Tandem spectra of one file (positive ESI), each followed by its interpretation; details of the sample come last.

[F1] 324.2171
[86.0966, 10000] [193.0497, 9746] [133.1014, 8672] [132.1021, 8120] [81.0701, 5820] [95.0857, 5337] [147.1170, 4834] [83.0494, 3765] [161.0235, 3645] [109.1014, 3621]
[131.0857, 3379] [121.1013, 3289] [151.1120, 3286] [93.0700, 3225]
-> [M+H]+ of C18H29NO4. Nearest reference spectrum JA-L-Ile, CCC=CCC1C(=O)CCC1CC(=O)NC(C(=O)O)C(C)CC; the fit is partial, so an isomer is as likely. (Organic acids and derivatives / Carboxylic acids and derivatives). RT 3.1 min.
Annotated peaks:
- m/z 151.1120 C10H15O+
- m/z 147.1170 C11H15+
- m/z 133.1014 C10H13+
- m/z 132.1021 C6H14NO2+
- m/z 131.0857 C10H11+
- m/z 109.1014 C8H13+
- m/z 95.0857 C7H11+
- m/z 93.0700 C7H9+
- m/z 86.0966 C5H12N+
- m/z 83.0494 C5H7O+
- m/z 81.0701 C6H9+

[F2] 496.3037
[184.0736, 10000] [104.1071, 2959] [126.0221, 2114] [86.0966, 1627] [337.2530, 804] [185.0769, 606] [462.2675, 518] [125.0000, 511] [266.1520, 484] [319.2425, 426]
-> C23H47NO8P+; most likely C23H46NO8P as [M+H]+. No structure assigned. Class: Glycerophospholipids. RT 3.1 min.
Annotated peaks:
- m/z 266.1520 C11H25NO4P+
- m/z 184.0736 C5H15NO4P+
- m/z 125.0000 C2H6O4P+
- m/z 104.1071 C5H14NO+
- m/z 86.0966 C5H12N+

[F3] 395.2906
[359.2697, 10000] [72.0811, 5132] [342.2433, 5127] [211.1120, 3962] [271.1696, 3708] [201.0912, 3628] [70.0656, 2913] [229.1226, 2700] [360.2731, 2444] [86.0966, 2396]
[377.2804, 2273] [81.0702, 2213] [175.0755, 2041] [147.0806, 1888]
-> C22H39N2O4+; most likely C22H38N2O4 as [M+H]+. No structure assigned. RT 3.2 min.
Annotated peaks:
- m/z 377.2804 C22H37N2O3+
- m/z 359.2697 C22H35N2O2+
- m/z 342.2433 C22H32NO2+
- m/z 211.1120 C15H15O+
- m/z 201.0912 C13H13O2+
- m/z 175.0755 C11H11O2+
- m/z 147.0806 C10H11O+
- m/z 86.0966 C5H12N+
- m/z 81.0702 C6H9+
- m/z 72.0811 C4H10N+
- m/z 70.0656 C4H8N+

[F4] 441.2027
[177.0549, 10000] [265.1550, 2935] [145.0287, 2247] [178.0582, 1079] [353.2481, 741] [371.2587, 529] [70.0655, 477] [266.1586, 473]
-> Level 3: C24H28N2O6 | [M+H]+ | Diferuloyl putrescine or isomer | COc1cc(C=CC(=O)NCCCCNC(=O)C=Cc2ccc(O)c(OC)c2)ccc1O. Belongs to Benzenoids > Phenols. RT 3.2 min.
Annotated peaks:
- m/z 265.1550 C14H21N2O3+
- m/z 177.0549 C10H9O3+
- m/z 145.0287 C9H5O2+

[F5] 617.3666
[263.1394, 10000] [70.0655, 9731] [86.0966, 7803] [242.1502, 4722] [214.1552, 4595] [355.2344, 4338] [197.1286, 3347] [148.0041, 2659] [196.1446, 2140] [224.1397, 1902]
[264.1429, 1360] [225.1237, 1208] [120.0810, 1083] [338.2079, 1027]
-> C31H49N6O7+; most likely C31H48N6O7 as [M+H]+. No structure assigned. Class: Polypeptides. RT 3.2 min.
Annotated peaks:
- m/z 355.2344 C17H31N4O4+
- m/z 338.2079 C17H28N3O4+
- m/z 263.1394 C14H19N2O3+
- m/z 242.1502 C11H20N3O3+
- m/z 225.1237 C11H17N2O3+
- m/z 224.1397 C11H18N3O2+
- m/z 214.1552 C10H20N3O2+
- m/z 197.1286 C10H17N2O2+
- m/z 196.1446 C10H18N3O+
- m/z 120.0810 C8H10N+
- m/z 86.0966 C5H12N+
- m/z 70.0655 C4H8N+

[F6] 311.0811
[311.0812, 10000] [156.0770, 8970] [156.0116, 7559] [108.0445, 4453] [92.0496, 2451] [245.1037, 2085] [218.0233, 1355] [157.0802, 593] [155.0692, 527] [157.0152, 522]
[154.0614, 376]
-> [M+H]+ of Sulfadimethoxine (C12H14N4O4S); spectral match. COc1cc(NS(=O)(=O)c2ccc(N)cc2)nc(OC)n1 The isomer Sulfadoxine (COc1ncnc(NS(=O)(=O)c2ccc(N)cc2)c1OC) fits about as well. Class: Benzene and substituted derivatives. RT 3.2 min.
Annotated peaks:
- m/z 311.0812 C12H15N4O4S+ (precursor)
- m/z 245.1037 C12H13N4O2+
- m/z 218.0233 C6H8N3O4S+
- m/z 156.0770 C6H10N3O2+
- m/z 156.0116 C6H6NO2S+
- m/z 154.0614 C6H8N3O2+
- m/z 108.0445 C6H6NO+
- m/z 92.0496 C6H6N+

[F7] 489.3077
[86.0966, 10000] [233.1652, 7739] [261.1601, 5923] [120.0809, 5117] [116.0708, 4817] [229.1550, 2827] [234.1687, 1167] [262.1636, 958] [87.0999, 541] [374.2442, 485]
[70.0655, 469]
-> C26H41N4O5+; most likely C26H40N4O5 as [M+H]+. No structure assigned. Class: Polypeptides. RT 3.3 min.
Chance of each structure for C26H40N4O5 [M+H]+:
- CCC(C)C(N)C(=O)NC(Cc1ccccc1)C(=O)NC(C(=O)N1CCCC1C(=O)O)C(C)CC (in silico): 0.09
- CCC(C)C(N)C(=O)NC(Cc1ccccc1)C(=O)NC(CC(C)C)C(=O)N1CCCC1C(=O)O (in silico): 0.03
- CCC(C)C(NC(=O)C(Cc1ccccc1)NC(=O)C(N)CC(C)C)C(=O)N1CCCC1C(=O)O (in silico): 0.03
- something else: 0.85
Annotated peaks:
- m/z 374.2442 C21H32N3O3+
- m/z 261.1601 C15H21N2O2+
- m/z 233.1652 C14H21N2O+
- m/z 229.1550 C11H21N2O3+
- m/z 120.0809 C8H10N+
- m/z 116.0708 C5H10NO2+
- m/z 86.0966 C5H12N+
- m/z 70.0655 C4H8N+

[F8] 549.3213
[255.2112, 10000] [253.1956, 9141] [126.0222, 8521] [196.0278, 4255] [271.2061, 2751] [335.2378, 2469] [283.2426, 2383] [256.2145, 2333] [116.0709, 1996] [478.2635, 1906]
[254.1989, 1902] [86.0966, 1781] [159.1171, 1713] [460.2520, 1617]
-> C26H49N2O8S+; most likely C26H45NO8S as [M+NH4]+. No structure assigned. Class: Steroids and steroid derivatives. RT 3.3 min.
Annotated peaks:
- m/z 478.2635 C26H40NO5S+
- m/z 460.2520 C26H38NO4S+
- m/z 283.2426 C21H31+
- m/z 271.2061 C19H27O+
- m/z 255.2112 C19H27+
- m/z 253.1956 C19H25+
- m/z 196.0278 C5H10NO5S+
- m/z 159.1171 C12H15+
- m/z 126.0222 C2H8NO3S+
- m/z 116.0709 C5H10NO2+
- m/z 86.0966 C5H12N+

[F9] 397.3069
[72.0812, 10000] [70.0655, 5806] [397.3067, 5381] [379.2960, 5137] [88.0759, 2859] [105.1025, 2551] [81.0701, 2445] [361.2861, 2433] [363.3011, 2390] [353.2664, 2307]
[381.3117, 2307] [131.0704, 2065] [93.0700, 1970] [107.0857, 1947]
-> C22H41N2O4+; most likely C22H40N2O4 as [M+H]+. No structure assigned. RT 3.4 min.
Annotated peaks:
- m/z 397.3067 C22H41N2O4+ (precursor)
- m/z 379.2960 C22H39N2O3+
- m/z 361.2861 C22H37N2O2+
- m/z 131.0704 C6H11O3+
- m/z 107.0857 C8H11+
- m/z 105.1025 C4H13N2O+
- m/z 93.0700 C7H9+
- m/z 88.0759 C4H10NO+
- m/z 81.0701 C6H9+
- m/z 72.0812 C4H10N+
- m/z 70.0655 C4H8N+

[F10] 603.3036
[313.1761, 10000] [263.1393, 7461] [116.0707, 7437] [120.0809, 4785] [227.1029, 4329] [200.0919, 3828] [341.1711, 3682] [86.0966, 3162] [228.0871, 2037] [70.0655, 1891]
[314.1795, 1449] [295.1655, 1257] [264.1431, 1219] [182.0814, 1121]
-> C30H43N4O9+; most likely C30H42N4O9 as [M+H]+. No structure assigned. RT 3.5 min.
Annotated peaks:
- m/z 341.1711 C16H25N2O6+
- m/z 313.1761 C15H25N2O5+
- m/z 295.1655 C15H23N2O4+
- m/z 263.1393 C14H19N2O3+
- m/z 228.0871 C10H14NO5+
- m/z 227.1029 C10H15N2O4+
- m/z 200.0919 C9H14NO4+
- m/z 182.0814 C9H12NO3+
- m/z 120.0809 C8H10N+
- m/z 116.0707 C5H10NO2+
- m/z 86.0966 C5H12N+
- m/z 70.0655 C4H8N+

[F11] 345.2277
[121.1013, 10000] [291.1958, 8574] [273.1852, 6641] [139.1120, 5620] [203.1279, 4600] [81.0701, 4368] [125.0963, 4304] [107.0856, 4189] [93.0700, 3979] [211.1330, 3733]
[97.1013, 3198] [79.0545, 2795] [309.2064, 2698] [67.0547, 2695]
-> C18H33O6+; most likely C18H32O6 as [M+H]+. No structure assigned. RT 3.5 min.
Chance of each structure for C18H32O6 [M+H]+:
- delta14-9-PhytoF, CCC(O)C=CC(O)C1CC(O)C(CCCCCCCC(=O)O)O1: 0.13
- FA 18:2+4O, CCC(O)C1CC(O)C(C=CC(O)CCCCCCCC(=O)O)O1: 0.08
- delta10-13-PhytoF, CCC1OC(C(O)C=CC(O)CCCCCCCC(=O)O)CC1O: 0.06
- delta14-10-PhytoF, CCC(O)C=CC1OC(C(O)CCCCCCCC(=O)O)CC1O: 0.04
- something else: 0.69
Annotated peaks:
- m/z 309.2064 C18H29O4+
- m/z 291.1958 C18H27O3+
- m/z 273.1852 C18H25O2+
- m/z 211.1330 C12H19O3+
- m/z 203.1279 C10H19O4+
- m/z 139.1120 C9H15O+
- m/z 125.0963 C8H13O+
- m/z 107.0856 C8H11+
- m/z 97.1013 C7H13+
- m/z 93.0700 C7H9+
- m/z 81.0701 C6H9+
- m/z 79.0545 C6H7+
- m/z 67.0547 C5H7+

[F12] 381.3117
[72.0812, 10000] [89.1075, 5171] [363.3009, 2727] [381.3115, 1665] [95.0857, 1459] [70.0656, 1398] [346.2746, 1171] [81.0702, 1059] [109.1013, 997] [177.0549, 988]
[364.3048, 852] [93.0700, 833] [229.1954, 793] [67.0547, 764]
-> C22H41N2O3+; most likely C22H40N2O3 as [M+H]+. No structure assigned. RT 3.5 min.
Chance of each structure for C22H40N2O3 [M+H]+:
- CCCCCC(O)C=CC1CCC(=O)C1CCCCC(=O)NCCCCN (in silico): 0.11
- something else: 0.89
Annotated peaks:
- m/z 381.3115 C22H41N2O3+ (precursor)
- m/z 363.3009 C22H39N2O2+
- m/z 346.2746 C22H36NO2+
- m/z 177.0549 C10H9O3+
- m/z 109.1013 C8H13+
- m/z 95.0857 C7H11+
- m/z 93.0700 C7H9+
- m/z 89.1075 C4H13N2+
- m/z 81.0702 C6H9+
- m/z 72.0812 C4H10N+
- m/z 70.0656 C4H8N+
- m/z 67.0547 C5H7+

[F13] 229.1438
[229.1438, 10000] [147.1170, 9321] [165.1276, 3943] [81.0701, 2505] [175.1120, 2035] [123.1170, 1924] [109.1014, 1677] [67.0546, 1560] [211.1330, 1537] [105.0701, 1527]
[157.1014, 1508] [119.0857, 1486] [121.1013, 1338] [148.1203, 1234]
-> Composition C12H21O4+; not identified further. RT 3.5 min.
Annotated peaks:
- m/z 229.1438 C12H21O4+ (precursor)
- m/z 211.1330 C12H19O3+
- m/z 175.1120 C12H15O+
- m/z 165.1276 C11H17O+
- m/z 157.1014 C12H13+
- m/z 147.1170 C11H15+
- m/z 123.1170 C9H15+
- m/z 119.0857 C9H11+
- m/z 109.1014 C8H13+
- m/z 105.0701 C8H9+
- m/z 81.0701 C6H9+
- m/z 67.0546 C5H7+

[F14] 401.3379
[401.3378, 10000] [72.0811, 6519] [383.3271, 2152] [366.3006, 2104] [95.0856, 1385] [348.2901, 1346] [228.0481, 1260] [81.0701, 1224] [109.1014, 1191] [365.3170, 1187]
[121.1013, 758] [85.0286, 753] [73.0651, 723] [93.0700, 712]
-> C22H45N2O4+; most likely C22H44N2O4 as [M+H]+. No structure assigned. RT 3.6 min.
Annotated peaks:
- m/z 401.3378 C22H45N2O4+ (precursor)
- m/z 383.3271 C22H43N2O3+
- m/z 366.3006 C22H40NO3+
- m/z 365.3170 C22H41N2O2+
- m/z 348.2901 C22H38NO2+
- m/z 109.1014 C8H13+
- m/z 95.0856 C7H11+
- m/z 93.0700 C7H9+
- m/z 85.0286 C4H5O2+
- m/z 81.0701 C6H9+
- m/z 73.0651 C4H9O+
- m/z 72.0811 C4H10N+

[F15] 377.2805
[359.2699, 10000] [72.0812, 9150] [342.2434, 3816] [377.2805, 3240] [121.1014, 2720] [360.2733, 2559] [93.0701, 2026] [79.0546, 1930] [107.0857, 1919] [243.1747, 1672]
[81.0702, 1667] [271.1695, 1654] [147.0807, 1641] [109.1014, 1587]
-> Composition C22H37N2O3+; not identified further. RT 3.6 min.
Annotated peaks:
- m/z 377.2805 C22H37N2O3+ (precursor)
- m/z 359.2699 C22H35N2O2+
- m/z 342.2434 C22H32NO2+
- m/z 243.1747 C17H23O+
- m/z 147.0807 C10H11O+
- m/z 109.1014 C8H13+
- m/z 107.0857 C8H11+
- m/z 93.0701 C7H9+
- m/z 81.0702 C6H9+
- m/z 79.0546 C6H7+
- m/z 72.0812 C4H10N+

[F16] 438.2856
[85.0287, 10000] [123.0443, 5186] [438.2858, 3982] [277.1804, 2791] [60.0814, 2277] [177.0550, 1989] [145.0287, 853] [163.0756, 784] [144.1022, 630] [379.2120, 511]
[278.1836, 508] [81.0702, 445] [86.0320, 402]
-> Lipid: CAR 17:4;O2 (C24H39NO6, [M+H]+). Only the carbons, unsaturation and extra oxygens of the chain are known. RT 3.6 min.
Annotated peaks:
- m/z 438.2858 C24H40NO6+ (precursor)
- m/z 379.2120 C21H31O6+
- m/z 277.1804 C17H25O3+
- m/z 177.0550 C10H9O3+
- m/z 163.0756 C10H11O2+
- m/z 145.0287 C9H5O2+
- m/z 144.1022 C7H14NO2+
- m/z 123.0443 C7H7O2+
- m/z 85.0287 C4H5O2+
- m/z 81.0702 C6H9+
- m/z 60.0814 C3H10N+

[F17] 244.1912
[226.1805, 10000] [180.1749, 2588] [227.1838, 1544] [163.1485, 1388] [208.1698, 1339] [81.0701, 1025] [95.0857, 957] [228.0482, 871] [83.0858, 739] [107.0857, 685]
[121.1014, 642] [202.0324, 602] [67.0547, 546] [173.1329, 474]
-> C13H26NO3+; most likely C13H25NO3 as [M+H]+. No structure assigned. Class: Fatty Acyls. RT 3.7 min.
Chance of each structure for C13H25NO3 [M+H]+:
- 13-amino-13-oxotridecanoic acid, NC(=O)CCCCCCCCCCCC(=O)O (in silico): 0.21
- something else: 0.79
Annotated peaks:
- m/z 226.1805 C13H24NO2+
- m/z 208.1698 C13H22NO+
- m/z 180.1749 C12H22N+
- m/z 173.1329 C13H17+
- m/z 163.1485 C12H19+
- m/z 107.0857 C8H11+
- m/z 95.0857 C7H11+
- m/z 83.0858 C6H11+
- m/z 81.0701 C6H9+
- m/z 67.0547 C5H7+

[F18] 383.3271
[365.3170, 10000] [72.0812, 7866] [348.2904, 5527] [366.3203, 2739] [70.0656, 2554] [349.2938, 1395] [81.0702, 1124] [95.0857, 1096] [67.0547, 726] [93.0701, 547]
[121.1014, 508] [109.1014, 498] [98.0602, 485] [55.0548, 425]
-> C22H43N2O3+; most likely C22H42N2O3 as [M+H]+. No structure assigned. RT 3.8 min.
Annotated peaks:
- m/z 365.3170 C22H41N2O2+
- m/z 348.2904 C22H38NO2+
- m/z 109.1014 C8H13+
- m/z 98.0602 C5H8NO+
- m/z 95.0857 C7H11+
- m/z 93.0701 C7H9+
- m/z 81.0702 C6H9+
- m/z 72.0812 C4H10N+
- m/z 70.0656 C4H8N+
- m/z 67.0547 C5H7+
- m/z 55.0548 C4H7+

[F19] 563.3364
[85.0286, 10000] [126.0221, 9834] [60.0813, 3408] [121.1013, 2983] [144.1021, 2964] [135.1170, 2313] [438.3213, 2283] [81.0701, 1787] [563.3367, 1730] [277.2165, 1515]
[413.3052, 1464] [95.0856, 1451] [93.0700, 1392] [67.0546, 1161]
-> C27H51N2O8S+; most likely C27H50N2O8S as [M+H]+. No structure assigned. RT 3.8 min.
Chance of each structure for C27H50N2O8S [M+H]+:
- C[N+](C)(C)CC(CC(=O)[O-])OC(=O)CCCCCCCC=CCCCCCCCC(=O)NCCS(=O)(=O)O (in silico): 0.19
- something else: 0.81
Annotated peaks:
- m/z 563.3367 C27H51N2O8S+ (precursor)
- m/z 438.3213 C25H44NO5+
- m/z 277.2165 C18H29O2+
- m/z 144.1021 C7H14NO2+
- m/z 135.1170 C10H15+
- m/z 126.0221 C2H8NO3S+
- m/z 95.0856 C7H11+
- m/z 93.0700 C7H9+
- m/z 85.0286 C4H5O2+
- m/z 81.0701 C6H9+
- m/z 67.0546 C5H7+
- m/z 60.0813 C3H10N+

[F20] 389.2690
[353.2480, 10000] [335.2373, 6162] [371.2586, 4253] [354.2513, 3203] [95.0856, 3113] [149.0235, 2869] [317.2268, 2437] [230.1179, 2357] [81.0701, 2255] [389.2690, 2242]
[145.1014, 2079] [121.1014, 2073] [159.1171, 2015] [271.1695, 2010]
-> Composition C24H37O4+; not identified further. Class: Steroids and steroid derivatives. RT 3.9 min.
Annotated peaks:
- m/z 389.2690 C24H37O4+ (precursor)
- m/z 371.2586 C24H35O3+
- m/z 353.2480 C24H33O2+
- m/z 335.2373 C24H31O+
- m/z 317.2268 C24H29+
- m/z 271.1695 C18H23O2+
- m/z 159.1171 C12H15+
- m/z 149.0235 C8H5O3+
- m/z 145.1014 C11H13+
- m/z 95.0856 C7H11+
- m/z 81.0701 C6H9+

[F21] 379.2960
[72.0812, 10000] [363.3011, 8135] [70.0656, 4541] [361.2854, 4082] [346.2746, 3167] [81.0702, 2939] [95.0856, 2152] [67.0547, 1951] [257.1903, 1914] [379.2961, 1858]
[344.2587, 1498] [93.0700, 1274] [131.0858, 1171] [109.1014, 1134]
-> Tentative composition C22H39N2O3+. RT 3.9 min.
Annotated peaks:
- m/z 379.2961 C22H39N2O3+ (precursor)
- m/z 361.2854 C22H37N2O2+
- m/z 344.2587 C22H34NO2+
- m/z 131.0858 C10H11+
- m/z 109.1014 C8H13+
- m/z 95.0856 C7H11+
- m/z 93.0700 C7H9+
- m/z 81.0702 C6H9+
- m/z 72.0812 C4H10N+
- m/z 70.0656 C4H8N+
- m/z 67.0547 C5H7+

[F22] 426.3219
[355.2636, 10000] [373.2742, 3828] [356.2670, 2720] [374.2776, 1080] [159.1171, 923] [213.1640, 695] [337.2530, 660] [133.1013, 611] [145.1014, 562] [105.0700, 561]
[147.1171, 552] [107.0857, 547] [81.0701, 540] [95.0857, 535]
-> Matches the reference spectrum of cholic acid. Formula C24H40O5, ion [M+NH4]+, structure CC(CCC(=O)O)C1CCC2C3C(O)CC4CC(O)CCC4(C)C3CC(O)C12C. A positional isomer or stereoisomer could give the same spectrum. Belongs to Lipids and lipid-like molecules > Steroids and steroid derivatives. RT 3.9 min.
Annotated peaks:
- m/z 373.2742 C24H37O3+
- m/z 355.2636 C24H35O2+
- m/z 337.2530 C24H33O+
- m/z 213.1640 C16H21+
- m/z 159.1171 C12H15+
- m/z 147.1171 C11H15+
- m/z 145.1014 C11H13+
- m/z 133.1013 C10H13+
- m/z 107.0857 C8H11+
- m/z 105.0700 C8H9+
- m/z 95.0857 C7H11+
- m/z 81.0701 C6H9+

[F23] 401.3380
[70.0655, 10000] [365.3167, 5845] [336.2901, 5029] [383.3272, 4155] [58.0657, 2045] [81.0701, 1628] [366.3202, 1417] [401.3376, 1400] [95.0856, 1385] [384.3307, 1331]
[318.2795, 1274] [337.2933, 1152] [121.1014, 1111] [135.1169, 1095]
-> C22H45N2O4+; most likely C22H44N2O4 as [M+H]+. No structure assigned. RT 4.0 min.
Annotated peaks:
- m/z 401.3376 C22H45N2O4+ (precursor)
- m/z 383.3272 C22H43N2O3+
- m/z 365.3167 C22H41N2O2+
- m/z 336.2901 C21H38NO2+
- m/z 318.2795 C21H36NO+
- m/z 135.1169 C10H15+
- m/z 95.0856 C7H11+
- m/z 81.0701 C6H9+
- m/z 70.0655 C4H8N+
- m/z 58.0657 C3H8N+

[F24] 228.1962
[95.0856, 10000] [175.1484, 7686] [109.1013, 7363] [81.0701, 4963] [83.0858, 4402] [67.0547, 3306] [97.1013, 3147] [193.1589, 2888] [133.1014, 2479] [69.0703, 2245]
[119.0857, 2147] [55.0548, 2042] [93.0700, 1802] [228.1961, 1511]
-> Composition C13H26NO2+; not identified further. Class: Fatty Acyls. RT 4.0 min.
Annotated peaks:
- m/z 228.1961 C13H26NO2+ (precursor)
- m/z 193.1589 C13H21O+
- m/z 175.1484 C13H19+
- m/z 133.1014 C10H13+
- m/z 119.0857 C9H11+
- m/z 109.1013 C8H13+
- m/z 97.1013 C7H13+
- m/z 95.0856 C7H11+
- m/z 93.0700 C7H9+
- m/z 83.0858 C6H11+
- m/z 81.0701 C6H9+
- m/z 69.0703 C5H9+
- m/z 67.0547 C5H7+
- m/z 55.0548 C4H7+

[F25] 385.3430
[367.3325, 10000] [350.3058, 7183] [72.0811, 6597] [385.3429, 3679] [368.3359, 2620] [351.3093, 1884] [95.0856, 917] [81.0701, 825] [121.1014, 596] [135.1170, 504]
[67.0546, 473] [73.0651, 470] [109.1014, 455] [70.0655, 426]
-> C22H45N2O3+; most likely C22H44N2O3 as [M+H]+. No structure assigned. RT 4.0 min.
Annotated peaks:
- m/z 385.3429 C22H45N2O3+ (precursor)
- m/z 367.3325 C22H43N2O2+
- m/z 350.3058 C22H40NO2+
- m/z 135.1170 C10H15+
- m/z 109.1014 C8H13+
- m/z 95.0856 C7H11+
- m/z 81.0701 C6H9+
- m/z 73.0651 C4H9O+
- m/z 72.0811 C4H10N+
- m/z 70.0655 C4H8N+
- m/z 67.0546 C5H7+

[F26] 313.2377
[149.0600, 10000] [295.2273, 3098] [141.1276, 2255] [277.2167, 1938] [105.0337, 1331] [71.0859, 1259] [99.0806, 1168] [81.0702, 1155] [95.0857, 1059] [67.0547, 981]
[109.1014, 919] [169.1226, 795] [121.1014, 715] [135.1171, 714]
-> C18H33O4+; most likely C18H32O4 as [M+H]+. No structure assigned. RT 4.0 min.
Annotated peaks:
- m/z 295.2273 C18H31O3+
- m/z 277.2167 C18H29O2+
- m/z 169.1226 C10H17O2+
- m/z 149.0600 C9H9O2+
- m/z 141.1276 C9H17O+
- m/z 135.1171 C10H15+
- m/z 109.1014 C8H13+
- m/z 105.0337 C7H5O+
- m/z 99.0806 C6H11O+
- m/z 95.0857 C7H11+
- m/z 81.0702 C6H9+
- m/z 71.0859 C5H11+
- m/z 67.0547 C5H7+

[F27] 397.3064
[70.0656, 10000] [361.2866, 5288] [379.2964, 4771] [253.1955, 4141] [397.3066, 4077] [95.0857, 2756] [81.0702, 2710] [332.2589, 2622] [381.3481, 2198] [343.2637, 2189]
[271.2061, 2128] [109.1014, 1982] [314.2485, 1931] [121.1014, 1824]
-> Tentative composition C22H41N2O4+. RT 4.1 min.
Annotated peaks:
- m/z 397.3066 C22H41N2O4+ (precursor)
- m/z 379.2964 C22H39N2O3+
- m/z 361.2866 C22H37N2O2+
- m/z 332.2589 C21H34NO2+
- m/z 314.2485 C21H32NO+
- m/z 271.2061 C19H27O+
- m/z 253.1955 C19H25+
- m/z 109.1014 C8H13+
- m/z 95.0857 C7H11+
- m/z 81.0702 C6H9+
- m/z 70.0656 C4H8N+

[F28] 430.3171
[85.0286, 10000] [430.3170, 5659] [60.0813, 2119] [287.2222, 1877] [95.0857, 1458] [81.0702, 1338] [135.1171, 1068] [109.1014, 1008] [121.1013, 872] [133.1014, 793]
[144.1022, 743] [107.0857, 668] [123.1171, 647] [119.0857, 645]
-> acylcarnitine; CAR 16:1;O2; C23H43NO6; [M+H]+. RT 4.1 min.
Annotated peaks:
- m/z 430.3170 C23H44NO6+ (precursor)
- m/z 287.2222 C16H31O4+
- m/z 144.1022 C7H14NO2+
- m/z 135.1171 C10H15+
- m/z 133.1014 C10H13+
- m/z 123.1171 C9H15+
- m/z 119.0857 C9H11+
- m/z 109.1014 C8H13+
- m/z 107.0857 C8H11+
- m/z 95.0857 C7H11+
- m/z 85.0286 C4H5O2+
- m/z 81.0702 C6H9+
- m/z 60.0813 C3H10N+

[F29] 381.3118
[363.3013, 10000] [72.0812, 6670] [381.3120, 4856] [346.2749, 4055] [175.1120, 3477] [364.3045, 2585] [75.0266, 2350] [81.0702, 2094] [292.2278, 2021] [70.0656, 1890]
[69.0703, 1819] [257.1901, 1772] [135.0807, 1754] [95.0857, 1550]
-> C22H41N2O3+; most likely C22H40N2O3 as [M+H]+. No structure assigned. RT 4.1 min.
Annotated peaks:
- m/z 381.3120 C22H41N2O3+ (precursor)
- m/z 363.3013 C22H39N2O2+
- m/z 346.2749 C22H36NO2+
- m/z 292.2278 C18H30NO2+
- m/z 175.1120 C12H15O+
- m/z 135.0807 C9H11O+
- m/z 95.0857 C7H11+
- m/z 81.0702 C6H9+
- m/z 72.0812 C4H10N+
- m/z 70.0656 C4H8N+
- m/z 69.0703 C5H9+

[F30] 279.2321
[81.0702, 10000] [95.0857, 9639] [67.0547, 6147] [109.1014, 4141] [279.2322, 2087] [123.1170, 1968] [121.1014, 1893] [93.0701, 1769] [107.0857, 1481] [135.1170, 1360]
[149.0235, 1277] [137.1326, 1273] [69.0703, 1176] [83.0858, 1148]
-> Composition C18H31O2+; not identified further. Class: Fatty Acyls. RT 4.1 min.
Annotated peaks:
- m/z 279.2322 C18H31O2+ (precursor)
- m/z 137.1326 C10H17+
- m/z 135.1170 C10H15+
- m/z 123.1170 C9H15+
- m/z 109.1014 C8H13+
- m/z 107.0857 C8H11+
- m/z 95.0857 C7H11+
- m/z 93.0701 C7H9+
- m/z 83.0858 C6H11+
- m/z 81.0702 C6H9+
- m/z 69.0703 C5H9+
- m/z 67.0547 C5H7+

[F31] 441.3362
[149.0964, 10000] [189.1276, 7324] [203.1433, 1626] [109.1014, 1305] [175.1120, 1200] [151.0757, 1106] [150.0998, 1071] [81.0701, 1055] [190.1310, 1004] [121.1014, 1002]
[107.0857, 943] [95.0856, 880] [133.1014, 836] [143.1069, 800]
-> Composition C29H45O3+; not identified further. Class: Prenol lipids. RT 4.2 min.
Annotated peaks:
- m/z 203.1433 C14H19O+
- m/z 189.1276 C13H17O+
- m/z 175.1120 C12H15O+
- m/z 151.0757 C9H11O2+
- m/z 149.0964 C10H13O+
- m/z 143.1069 C8H15O2+
- m/z 133.1014 C10H13+
- m/z 109.1014 C8H13+
- m/z 107.0857 C8H11+
- m/z 95.0856 C7H11+
- m/z 81.0701 C6H9+

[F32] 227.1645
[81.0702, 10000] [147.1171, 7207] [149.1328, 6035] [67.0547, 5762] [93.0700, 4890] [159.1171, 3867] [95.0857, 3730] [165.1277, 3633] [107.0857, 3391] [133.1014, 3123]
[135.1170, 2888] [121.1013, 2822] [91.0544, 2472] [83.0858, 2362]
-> Composition C13H23O3+; not identified further. Class: Fatty Acyls. RT 4.3 min.
Annotated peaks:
- m/z 165.1277 C11H17O+
- m/z 159.1171 C12H15+
- m/z 149.1328 C11H17+
- m/z 147.1171 C11H15+
- m/z 135.1170 C10H15+
- m/z 133.1014 C10H13+
- m/z 107.0857 C8H11+
- m/z 95.0857 C7H11+
- m/z 93.0700 C7H9+
- m/z 91.0544 C7H7+
- m/z 83.0858 C6H11+
- m/z 81.0702 C6H9+
- m/z 67.0547 C5H7+

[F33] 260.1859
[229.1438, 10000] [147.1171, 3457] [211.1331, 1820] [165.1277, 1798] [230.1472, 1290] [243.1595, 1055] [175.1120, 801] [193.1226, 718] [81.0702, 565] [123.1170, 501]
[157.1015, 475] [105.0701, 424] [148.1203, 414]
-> Composition C13H26NO4+; not identified further. RT 4.3 min.
Annotated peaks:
- m/z 243.1595 C13H23O4+
- m/z 229.1438 C12H21O4+
- m/z 211.1331 C12H19O3+
- m/z 193.1226 C12H17O2+
- m/z 175.1120 C12H15O+
- m/z 165.1277 C11H17O+
- m/z 157.1015 C12H13+
- m/z 147.1171 C11H15+
- m/z 123.1170 C9H15+
- m/z 105.0701 C8H9+
- m/z 81.0702 C6H9+

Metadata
Sample origin: Mus musculus
Instrument: Q Exactive
Method: C18 positive mode DDA Q Exactive
Material: feces
Project: Maternal Infant Mouse Antibiotics
Repository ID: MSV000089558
